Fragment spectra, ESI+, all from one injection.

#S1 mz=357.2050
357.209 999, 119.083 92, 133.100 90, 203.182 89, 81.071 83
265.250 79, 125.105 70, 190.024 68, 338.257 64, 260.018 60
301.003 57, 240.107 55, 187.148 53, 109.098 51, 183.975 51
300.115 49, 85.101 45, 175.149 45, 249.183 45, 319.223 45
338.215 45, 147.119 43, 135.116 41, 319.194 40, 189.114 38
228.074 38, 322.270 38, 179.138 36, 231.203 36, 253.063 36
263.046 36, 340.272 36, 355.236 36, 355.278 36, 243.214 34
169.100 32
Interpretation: The ion is C20H30NaO4+. Another ion of the same compound would help confirm this. It comes off at 5.9 min.
Peak assignments: 357.209: C20H30NaO4+ (precursor); 319.194: C19H27O4+ (CH3Na lost); 243.214: C18H27+; 203.182: C15H23+; 189.114: C9H17O4+; 147.119: C11H15+; 85.101: C6H13+; 81.071: C6H9+

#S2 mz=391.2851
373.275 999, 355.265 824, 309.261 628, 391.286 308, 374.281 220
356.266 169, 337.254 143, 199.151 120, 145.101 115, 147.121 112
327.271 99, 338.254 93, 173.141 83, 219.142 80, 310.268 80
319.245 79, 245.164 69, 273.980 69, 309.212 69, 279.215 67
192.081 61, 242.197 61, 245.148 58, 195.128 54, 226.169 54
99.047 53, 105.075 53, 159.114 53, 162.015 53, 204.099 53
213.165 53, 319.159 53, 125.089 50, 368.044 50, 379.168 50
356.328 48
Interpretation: Level 3: C24H38O4 | [M+H]+ | 12-Ketolithocholic acid or isomer | CC(CCC(=O)O)C1CCC2C3CCC4CC(O)CCC4(C)C3CC(=O)C12C. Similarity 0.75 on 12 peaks. It comes off at 6.3 min.
Peak assignments: 391.286: C24H39O4+ (precursor); 373.275: C24H37O3+ (H2O lost); 355.265: C24H35O2+ (2 H2O lost); 337.254: C24H33O+ (3 H2O lost); 327.271: C23H35O+ (CH2O2 + H2O lost); 319.245: C24H31+ (H8O4 lost); 309.261: C23H33+ (CH6O4 lost); 213.165: C16H21+; 199.151: C15H19+; 145.101: C11H13+

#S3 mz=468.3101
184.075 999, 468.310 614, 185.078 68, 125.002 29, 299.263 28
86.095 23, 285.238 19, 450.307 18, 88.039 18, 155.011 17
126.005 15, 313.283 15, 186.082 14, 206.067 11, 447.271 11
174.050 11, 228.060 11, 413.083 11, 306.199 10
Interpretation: The ion is C22H47NO7P+. Class: Glycerophospholipids. It comes off at 6.6 min.

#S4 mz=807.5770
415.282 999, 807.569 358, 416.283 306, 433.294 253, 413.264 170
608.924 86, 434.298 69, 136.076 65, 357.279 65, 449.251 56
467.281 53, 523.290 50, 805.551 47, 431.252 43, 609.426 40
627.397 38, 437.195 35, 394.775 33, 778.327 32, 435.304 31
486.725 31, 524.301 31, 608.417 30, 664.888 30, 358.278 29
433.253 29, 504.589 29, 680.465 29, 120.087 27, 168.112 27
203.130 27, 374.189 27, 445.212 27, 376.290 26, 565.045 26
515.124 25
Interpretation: The ion is C48H80NaO8+. Class: Steroids and steroid derivatives. It comes off at 6.8 min.
Peak assignments: 807.569: C48H80NaO8+ (precursor); 413.264: C24H38NaO4+

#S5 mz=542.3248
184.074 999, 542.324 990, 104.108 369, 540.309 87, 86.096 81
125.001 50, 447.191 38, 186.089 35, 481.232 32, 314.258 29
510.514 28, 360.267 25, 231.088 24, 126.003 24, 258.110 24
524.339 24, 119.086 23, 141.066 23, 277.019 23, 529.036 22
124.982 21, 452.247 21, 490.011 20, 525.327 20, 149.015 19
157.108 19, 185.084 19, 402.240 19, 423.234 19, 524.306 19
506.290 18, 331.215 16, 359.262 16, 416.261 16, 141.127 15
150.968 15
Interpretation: Fragments are those of a lysophosphatidylcholine. Mass fits LPC 20:5, C28H48NO7P, as [M+H]+. It comes off at 6.9 min.
Peak assignments: 542.324: C28H49NO7P+ (precursor); 184.074: C5H15NO4P+; 125.001: C2H6O4P+; 104.108: C5H14NO+; 86.096: C5H12N+

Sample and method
Sample origin: Mus musculus
Mass spectrometer: maXis
Strain: C57Bl/6
Treatment: normal chow diet
Method: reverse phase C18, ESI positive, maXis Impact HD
Health: CD8KO
Antibiotics: none
Extract: ethanol-water (9:1)
Genotype: Cd8a knockout
Time: 11 months
Material: feces
Data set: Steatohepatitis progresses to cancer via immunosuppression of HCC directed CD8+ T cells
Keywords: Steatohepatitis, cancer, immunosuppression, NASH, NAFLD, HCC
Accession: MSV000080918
